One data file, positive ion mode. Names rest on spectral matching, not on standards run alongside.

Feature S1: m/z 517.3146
95.086; 39% C7H11+ | 107.085; 49% C8H11+
123.080; 36% C8H11O+ | 133.100; 35%
145.100; 52% | 161.133; 43% C12H17+
171.117; 37% C13H15+ | 173.132; 60% C13H17+
175.111; 48% C12H15O+ | 189.127; 53% C13H17O+
201.130; 36% | 207.141; 42%
481.295; 48% C30H41O5+ (loss of 2 H2O) | 517.313; 100% C30H45O7+ precursor
Call: Ion formula C30H45O7+; adduct and structure open. Confidence 0.99. Retention time: 248 s.
Candidates, with the chance of each: Cucurbitacin D, CC(C)(O)C=CC(=O)C(C)(O)C1C(O)CC2(C)C3CC=C4C(CC(O)C(=O)C4(C)C)C3(C)C(=O)CC12C as [M+H]+ (32%); Cucurbitacin H, CC1(C)C(=O)C(O)CC2C1=CCC1C2(C)C(=O)CC2(C)C(C(C)(O)C(=O)CC(O)C(C)(C)O)C(O)CC12C as [M+H-H2O]+ (15%); other (53%)

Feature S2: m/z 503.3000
145.101; 92% | 147.117; 73%
149.133; 73% C11H17+ | 159.116; 82% C12H15+
161.132; 85% C12H17+ | 173.132; 100% C13H17+
177.127; 81% C12H17O+ | 183.116; 98%
185.131; 73% | 203.143; 80% C14H19O+
217.122; 82% C14H17O2+ | 227.140; 74%
457.293; 92% C28H41O5+ (loss of CH2O2) | 467.313; 77%
Call: Ion formula C29H43O7+; adduct and structure open. Confidence 0.98. Retention time: 265 s.
Candidates for C29H42O7 [M+H]+, with the chance of each: Spirofungin A, CC(C=CC(O)C(C)C=CC(=O)O)=CCC1OC2(CCC(C)C(C=CC(C)=CC(=O)O)O2)CCC1C (15%); other (85%)

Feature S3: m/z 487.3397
95.086; 30% C7H11+ | 133.101; 31%
147.118; 27% | 157.100; 24%
159.117; 26% C12H15+ | 161.132; 31% C12H17+
173.133; 24% C13H17+ | 175.148; 25% C13H19+
185.135; 23% | 187.148; 32% C14H19+
201.127; 24% C14H17O+ | 221.153; 24% C14H21O2+
469.328; 26% | 487.341; 100% C30H47O5+ precursor
Call: Ion formula C30H47O5+; adduct and structure open. Confidence 0.98. Retention time: 266 s.
Candidates for C30H46O5 [M+H]+, with the chance of each: 11-Anhydro-16-oxoalisol A, CC(CC(O)C(O)C(C)(C)O)C1=C2C=CC3C4(C)CCC(=O)C(C)(C)C4CCC3(C)C2(C)CC1=O (50%); other (50%)

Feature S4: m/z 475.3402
107.085; 76% C8H11+ | 109.099; 71%
133.100; 67% | 135.117; 62%
145.100; 76% | 147.117; 55%
173.097; 54% C12H13O+ | 173.133; 100% C13H17+
175.148; 60% C13H19+ | 191.105; 88%
201.162; 63% | 439.319; 69% C29H43O3+ (loss of 2 H2O)
473.253; 66% | 475.344; 63% C29H47O5+ precursor
Call: Ion formula C29H47O5+; adduct and structure open. Confidence 0.95. Retention time: 271 s.

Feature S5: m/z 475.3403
109.100; 34% C8H13+ | 145.101; 41%
147.116; 36% | 159.117; 51% C12H15+
171.118; 36% C13H15+ | 173.134; 52%
175.146; 37% | 177.127; 38% C12H17O+
187.111; 37% C13H15O+ | 211.146; 37%
413.304; 100% C27H41O3+ (loss of C2H6O2) | 414.308; 39%
457.330; 44% C29H45O4+ (loss of H2O) | 475.339; 52% C29H47O5+ precursor
Call: Ion formula C29H47O5+; adduct and structure open. Confidence 0.98. Retention time: 283 s.

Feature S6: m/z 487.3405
121.101; 65% | 133.101; 51%
161.132; 44% C12H17+ | 171.117; 44% C13H15+
173.132; 44% C13H17+ | 175.149; 80% C13H19+
177.092; 60% | 187.147; 66%
189.127; 44% C13H17O+ | 201.127; 49% C14H17O+
423.327; 44% C29H43O2+ (loss of CH2O2 + H2O) | 441.336; 47% C29H45O3+ (loss of CH2O2)
469.331; 100% C30H45O4+ (loss of H2O) | 487.340; 59% C30H47O5+ precursor
Call: Ion C30H47O5+, likely [M+H]+ of C30H46O5; structure open. Confidence 0.92. Retention time: 289 s.

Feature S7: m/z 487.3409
95.087; 17% | 109.101; 18% C8H13+
145.102; 17% | 159.116; 18% C12H15+
161.132; 14% C12H17+ | 173.133; 21% C13H17+
187.147; 17% | 189.164; 22% C14H21+
205.159; 24% C14H21O+ | 217.159; 15% C15H21O+
233.154; 20% C15H21O2+ | 441.337; 36% C29H45O3+ (loss of CH2O2)
469.330; 19% C30H45O4+ (loss of H2O) | 487.340; 100% C30H47O5+ precursor
Call: Ion formula C30H47O5+; adduct and structure open. Likely class: Prenol lipids. Confidence 0.99. Retention time: 304 s.

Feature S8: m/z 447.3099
107.086; 37% C8H11+ | 109.101; 39% C8H13+
121.100; 36% | 137.133; 39% C10H17+
147.118; 32% | 161.132; 30% C12H17+
175.148; 31% C13H19+ | 185.132; 32% C14H17+
199.148; 56% C15H19+ | 215.143; 28% C15H19O+
217.158; 36% C15H21O+ | 235.168; 35% C15H23O2+
245.154; 34% C16H21O2+ | 383.294; 100% C26H39O2+ (loss of CH2O2 + H2O)
Call: Ion formula C27H43O5+; adduct and structure open. Confidence 0.96. Retention time: 310 s.

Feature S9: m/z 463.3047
95.087; 37% | 105.070; 32% C8H9+
107.085; 35% C8H11+ | 121.101; 26%
133.101; 100% | 135.117; 25%
136.121; 22% | 147.116; 39%
161.134; 25% | 187.148; 38% C14H19+
189.163; 80% C14H21+ | 191.110; 25%
273.257; 45% C20H33+ | 461.285; 28%
Call: Ion formula C27H43O6+; adduct and structure open. Confidence 0.95. Retention time: 318 s.

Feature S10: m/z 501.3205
109.101; 15% C8H13+ | 147.118; 15%
165.128; 17% C11H17O+ | 193.122; 81% C12H17O2+
367.298; 17% C26H39O+ | 385.310; 39% C26H41O2+
386.316; 15% C26H42O2+• | 399.324; 14% C27H43O2+
427.320; 45% C28H43O3+ (loss of C2H2O3) | 455.314; 100% C29H43O4+ (loss of CH2O2)
456.321; 33% C29H44O4+• | 483.313; 27%
499.305; 16% | 501.320; 74% C30H45O6+ precursor
Call: Ion C30H45O6+, likely [M+H]+ of C30H44O6; structure open. Confidence 0.94. Retention time: 325 s.

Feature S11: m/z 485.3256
121.101; 4% | 173.132; 8% C13H17+
175.148; 7% C13H19+ | 187.111; 3% C13H15O+
189.164; 4% C14H21+ | 199.147; 3% C15H19+
203.107; 3% C13H15O2+ | 233.154; 3% C15H21O2+
421.311; 3% C29H41O2+ (loss of CH2O2 + H2O) | 449.303; 4% C30H41O3+ (loss of 2 H2O)
467.314; 19% C30H43O4+ (loss of H2O) | 468.318; 6%
469.327; 4% | 485.325; 100% C30H45O5+ precursor
Call: Ion formula C30H45O5+; adduct and structure open. Confidence 1.00. Retention time: 326 s.

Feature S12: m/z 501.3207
165.128; 9% C11H17O+ | 193.122; 25% C12H17O2+
383.292; 10% | 384.302; 7%
385.309; 39% C26H41O2+ | 386.311; 8%
399.323; 10% | 409.311; 9% C28H41O2+ (loss of C2H4O4)
427.320; 42% C28H43O3+ (loss of C2H2O3) | 428.324; 16%
437.305; 8% C29H41O3+ (loss of CH2O2 + H2O) | 455.315; 100% C29H43O4+ (loss of CH2O2)
456.317; 30% | 501.319; 60% C30H45O6+ precursor
Call: Ion C30H45O6+, likely [M+H]+ of C30H44O6; structure open. Confidence 0.97. Retention time: 337 s.

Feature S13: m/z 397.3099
107.088; 36% | 109.101; 100% C8H13+
133.100; 46% | 147.117; 31%
161.135; 26% | 173.096; 36% C12H13O+
173.135; 26% | 175.112; 28% C12H15O+
191.107; 37% C12H15O2+ | 211.147; 33% C16H19+
245.226; 26% C18H29+ | 285.185; 37% C19H25O2+
379.298; 38% C27H39O+ (loss of H2O) | 397.310; 77% C27H41O2+ precursor
Call: Ion formula C27H41O2+; adduct and structure open. Confidence 0.97. Retention time: 338 s.

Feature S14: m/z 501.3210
163.111; 10% C11H15O+ | 165.128; 24% C11H17O+
189.164; 10% C14H21+ | 193.122; 57% C12H17O2+
315.230; 10% C21H31O2+ | 367.300; 19% C26H39O+
385.309; 42% C26H41O2+ | 386.312; 15%
409.312; 10% | 427.320; 57% C28H43O3+ (loss of C2H2O3)
428.326; 11% | 455.315; 100% C29H43O4+ (loss of CH2O2)
456.318; 23% | 501.322; 83% C30H45O6+ precursor
Call: Ion C30H45O6+, likely [M+H]+ of C30H44O6; structure open. Confidence 0.96. Retention time: 339 s.

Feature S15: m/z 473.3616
107.085; 53% C8H11+ | 121.101; 47%
133.102; 64% | 135.116; 65%
147.116; 56% | 149.134; 48%
159.117; 57% C12H15+ | 161.131; 50% C12H17+
173.132; 47% C13H17+ | 175.149; 50% C13H19+
187.145; 45% | 189.163; 88% C14H21+
215.143; 49% C15H19O+ | 437.342; 100% C30H45O2+ (loss of 2 H2O)
Call: Ion formula C30H49O4+; adduct and structure open. Confidence 1.00. Retention time: 345 s.

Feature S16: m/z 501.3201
121.101; 13% | 135.117; 15%
161.135; 12% | 165.127; 16% C11H17O+
189.165; 16% | 193.122; 84% C12H17O2+
194.125; 22% | 385.309; 28% C26H41O2+
427.319; 34% C28H43O3+ (loss of C2H2O3) | 455.314; 63% C29H43O4+ (loss of CH2O2)
456.321; 16% C29H44O4+• | 483.311; 20% C30H43O5+ (loss of H2O)
485.328; 20% | 501.319; 100% C30H45O6+ precursor
Call: Ion formula C30H45O6+; adduct and structure open. Confidence 0.98. Retention time: 346 s.

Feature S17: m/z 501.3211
121.101; 16% | 133.100; 14%
137.133; 16% C10H17+ | 161.096; 17% C11H13O+
165.126; 30% | 193.122; 100% C12H17O2+
213.163; 13% C16H21+ | 385.309; 34% C26H41O2+
386.314; 18% | 427.320; 38% C28H43O3+ (loss of C2H2O3)
455.314; 85% C29H43O4+ (loss of CH2O2) | 456.317; 13%
483.308; 39% C30H43O5+ (loss of H2O) | 501.319; 60% C30H45O6+ precursor
Call: Ion C30H45O6+, likely [M+H]+ of C30H44O6; structure open. Confidence 0.93. Retention time: 347 s.

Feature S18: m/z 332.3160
109.103; 7% | 121.101; 13%
163.146; 7% | 254.285; 7% C17H36N+ (loss of C2H6O3)
266.282; 22% | 268.297; 15%
269.300; 7% | 278.283; 44% C19H36N+ (loss of 3 H2O)
279.287; 13% | 284.294; 28% C18H38NO+ (loss of CH4O2)
296.293; 100% C19H38NO+ (loss of 2 H2O) | 297.298; 25%
314.304; 51% C19H40NO2+ (loss of H2O) | 315.308; 12%
Call: Ion C19H42NO3+, likely [M+H]+ of C19H41NO3; structure open. Confidence 0.96. Retention time: 347 s.

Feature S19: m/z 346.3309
95.086; 8% C7H11+ | 110.097; 7% C7H12N+
266.281; 6% | 280.300; 26% C19H38N+ (loss of CH6O3)
281.297; 7% | 282.315; 16% C19H40N+ (loss of CH2O2 + H2O)
284.297; 6% | 292.301; 30% C20H38N+ (loss of 3 H2O)
293.305; 14% | 298.308; 30%
310.309; 100% C20H40NO+ (loss of 2 H2O) | 311.311; 24%
328.321; 39% C20H42NO2+ (loss of H2O) | 346.331; 18% C20H44NO3+ precursor
Call: Ion C20H44NO3+, likely [M+H]+ of C20H43NO3; structure open. Confidence 0.96. Retention time: 364 s.

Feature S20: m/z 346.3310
121.103; 6% | 138.131; 7%
264.270; 6% | 280.301; 21% C19H38N+ (loss of CH6O3)
282.281; 12% | 282.316; 12% C19H40N+ (loss of CH2O2 + H2O)
292.300; 24% C20H38N+ (loss of 3 H2O) | 293.291; 10%
298.310; 38% C19H40NO+ (loss of CH4O2) | 299.317; 8%
310.311; 100% C20H40NO+ (loss of 2 H2O) | 311.312; 19%
328.319; 41% C20H42NO2+ (loss of H2O) | 346.329; 9% C20H44NO3+ precursor
Call: Ion C20H44NO3+, likely [M+H]+ of C20H43NO3; structure open. Confidence 0.95. Retention time: 366 s.

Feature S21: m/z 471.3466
119.085; 4% C9H11+ | 135.116; 5%
173.132; 4% C13H17+ | 175.148; 11% C13H19+
189.164; 20% C14H21+ | 191.179; 5% C14H23+
217.159; 14% C15H21O+ | 235.169; 19% C15H23O2+
271.206; 8% C19H27O+ | 317.212; 6% C20H29O3+
407.330; 5% C29H43O+ (loss of CH2O2 + H2O) | 425.340; 20% C29H45O2+ (loss of CH2O2)
426.344; 7% | 471.345; 100% C30H47O4+ precursor
Call: Tentative: enoxolone (C30H46O4, [M+H]+), CC1(C(=O)O)CCC2(C)CCC3(C)C(=CC(=O)C4C5(C)CCC(O)C(C)(C)C5CCC43C)C2C1, or a close isomer. Ambiguous: CC1(C(=O)O)CCC2(C)CCC3(C)C(=C2C1)CC(=O)C1C2(C)CCC(O)C(C)(C)C2CCC13C fits too. Class: Prenol lipids. Retention time: 369 s.

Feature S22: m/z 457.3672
95.086; 11% C7H11+ | 119.084; 12%
121.101; 11% | 135.117; 15%
149.133; 11% C11H17+ | 173.133; 11% C13H17+
177.164; 10% C13H21+ | 187.147; 11% C14H19+
189.163; 11% C14H21+ | 199.147; 10% C15H19+
217.160; 10% | 235.169; 11% C15H23O2+
303.232; 17% C20H31O2+ | 457.367; 100% C30H49O3+ precursor
Call: Ion C30H49O3+, likely [M+H]+ of C30H48O3; structure open. Likely class: Prenol lipids. Confidence 0.97. Retention time: 380 s.

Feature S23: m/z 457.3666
105.070; 22% C8H9+ | 109.102; 22% C8H13+
121.101; 26% | 135.117; 44%
147.118; 28% | 161.132; 26% C12H17+
173.133; 24% C13H17+ | 175.148; 39% C13H19+
177.163; 29% C13H21+ | 191.180; 30% C14H23+
203.182; 26% | 235.168; 23%
439.355; 27% C30H47O2+ (loss of H2O) | 457.366; 100% C30H49O3+ precursor
Call: Ion formula C30H49O3+; adduct and structure open. Likely class: Prenol lipids. Confidence 1.00. Retention time: 383 s.
Candidates for C30H48O3 [M+H]+, with the chance of each: Betulinic Acid, C=C(C)C1CCC2(C(=O)O)CCC3(C)C(CCC4C5(C)CCC(O)C(C)(C)C5CCC43C)C12 (9%); Katonic acid, CC1(C(=O)O)CCC2(C)CCC3(C)C(=CCC4C5(C)CCC(O)C(C)(C)C5CCC43C)C2C1 (5%); Ursolic acid (Malol), CC1CC(C(=O)O)C2CCC3(C)C(=CCC4C5(C)CCC(O)C(C)(C)C5CCC43C)C2C1C (3%); other (83%)

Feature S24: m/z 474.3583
107.085; 20% C8H11+ | 109.103; 19%
135.044; 24% C8H7O2+ | 135.117; 35%
147.116; 16% | 149.130; 20%
153.055; 19% C8H9O3+ | 175.151; 14%
177.163; 13% C13H21+ | 229.159; 18% C16H21O+
275.271; 34% | 276.275; 14%
456.347; 100% C29H46NO3+ (loss of H2O) | 457.349; 22%
Call: Ion formula C29H48NO4+; adduct and structure open. Confidence 0.94. Retention time: 397 s.

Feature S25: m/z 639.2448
447.182; 7% | 462.203; 8% C26H28N3O5+
535.237; 10% C34H33NO5+• | 549.212; 8% C32H29N4O5+ (loss of C3H6O3)
561.216; 15% C33H29N4O5+ (loss of C2H6O3) | 562.215; 10%
579.225; 11% C33H31N4O6+ (loss of C2H4O2) | 580.235; 9%
589.205; 20% C34H29N4O6+ (loss of CH6O2) | 590.231; 7%
621.231; 37% C35H33N4O7+ (loss of H2O) | 622.235; 19%
623.240; 10% | 639.246; 100% C35H35N4O8+ precursor
Call: Ion C35H35N4O8+, likely [M+H]+ of C35H34N4O8; structure open. Likely class: Tetrapyrroles and derivatives. Confidence 0.91. Retention time: 401 s.

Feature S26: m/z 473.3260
95.086; 37% C7H11+ | 109.101; 32% C8H13+
111.117; 48% C8H15+ | 123.116; 23% C9H15+
135.116; 25% | 137.131; 38% C10H17+
147.115; 29% | 161.097; 31% C11H13O+
189.091; 100% C12H13O2+ | 203.107; 56% C13H15O2+
205.194; 56% C15H25+ | 299.202; 29%
345.208; 55% C21H29O4+ | 455.316; 37% C29H43O4+ (loss of H2O)
Call: Ion formula probably C29H45O5+. Confidence 0.65. Retention time: 402 s.

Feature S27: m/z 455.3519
109.101; 15% C8H13+ | 121.101; 15%
133.101; 14% | 135.117; 13%
147.118; 17% | 149.096; 14% C10H13O+
175.148; 14% C13H19+ | 187.148; 14% C14H19+
189.164; 22% C14H21+ | 203.179; 27% C15H23+
207.175; 42% C14H23O+ | 231.174; 14% C16H23O+
437.343; 13% C30H45O2+ (loss of H2O) | 455.353; 100% C30H47O3+ precursor
Call: Ion C30H47O3+, likely [M+H]+ of C30H46O3; structure open. Likely class: Prenol lipids. Confidence 0.96. Retention time: 412 s.

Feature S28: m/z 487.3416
137.133; 5% C10H17+ | 161.131; 5%
285.185; 7% C19H25O2+ | 340.273; 4%
381.283; 4% | 381.313; 9% C27H41O+
423.326; 34% C29H43O2+ (loss of CH2O2 + H2O) | 424.331; 8%
439.321; 5% C29H43O3+ (loss of CH4O2) | 469.330; 100% C30H45O4+ (loss of H2O)
470.335; 34% | 471.341; 7%
485.329; 8%
Call: Ion C30H47O5+, likely [M+H]+ of C30H46O5; structure open. Confidence 0.95. Retention time: 426 s.

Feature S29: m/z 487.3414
137.134; 6% | 149.132; 6% C11H17+
231.175; 6% C16H23O+ | 273.190; 5%
359.220; 5% C22H31O4+ | 381.317; 7% C27H41O+
423.325; 26% C29H43O2+ (loss of CH2O2 + H2O) | 424.328; 13%
427.320; 5% C28H43O3+ (loss of C2H4O2) | 439.320; 9% C29H43O3+ (loss of CH4O2)
469.331; 100% C30H45O4+ (loss of H2O) | 470.333; 34%
471.344; 6% | 485.322; 7%
Call: Ion C30H47O5+, likely [M+H]+ of C30H46O5; structure open. Confidence 0.95. Retention time: 427 s.

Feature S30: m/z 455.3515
121.101; 2% | 123.116; 2% C9H15+
135.117; 2% | 173.134; 3%
175.148; 3% C13H19+ | 191.179; 3% C14H23+
193.158; 4% C13H21O+ | 215.144; 2% C15H19O+
233.154; 2% C15H21O2+ | 421.345; 8%
437.340; 19% C30H45O2+ (loss of H2O) | 438.343; 4%
439.356; 5% | 455.351; 100% C30H47O3+ precursor
Call: Ion formula C30H47O3+; adduct and structure open. Confidence 0.99. Retention time: 443 s.

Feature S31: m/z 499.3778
121.101; 5% | 123.116; 5% C9H15+
133.099; 5% | 135.116; 8%
175.148; 7% C13H19+ | 177.164; 5% C13H21+
189.164; 8% C14H21+ | 215.144; 5%
231.174; 6% C16H23O+ | 233.154; 14% C15H21O2+
277.178; 9% C17H25O3+ | 285.224; 7%
439.360; 6% | 499.378; 100% C32H51O4+ precursor
Call: Ion formula C32H51O4+; adduct and structure open. Confidence 1.00. Retention time: 449 s.

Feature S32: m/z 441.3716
95.087; 64% | 121.102; 52%
133.101; 80% | 135.117; 58%
137.133; 100% C10H17+ | 147.118; 60%
149.133; 59% C11H17+ | 173.133; 57% C13H17+
175.148; 96% C13H19+ | 187.149; 60%
191.178; 53% C14H23+ | 203.180; 79%
215.179; 52% C16H23+ | 441.374; 67% C30H49O2+ precursor
Call: Ion formula C30H49O2+; adduct and structure open. Likely class: Prenol lipids. Confidence 1.00. Retention time: 450 s.

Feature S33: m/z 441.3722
121.101; 6% | 135.117; 5%
147.118; 5% | 149.133; 5% C11H17+
161.133; 6% C12H17+ | 175.148; 7% C13H19+
177.164; 22% C13H21+ | 189.163; 8% C14H21+
191.179; 6% C14H23+ | 201.164; 6% C15H21+
219.174; 100% C15H23O+ | 220.177; 14%
233.189; 7% C16H25O+ | 259.242; 13% C19H31+
Call: Ion formula C30H49O2+; adduct and structure open. Confidence 0.99. Retention time: 457 s.

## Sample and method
Source: Atta texana
Instrument: maXis
Extract: dichloromethane-methanol (2:1)
Method: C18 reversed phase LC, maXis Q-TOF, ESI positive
Material: fungus garden
Setting: fungus garden layer D
Data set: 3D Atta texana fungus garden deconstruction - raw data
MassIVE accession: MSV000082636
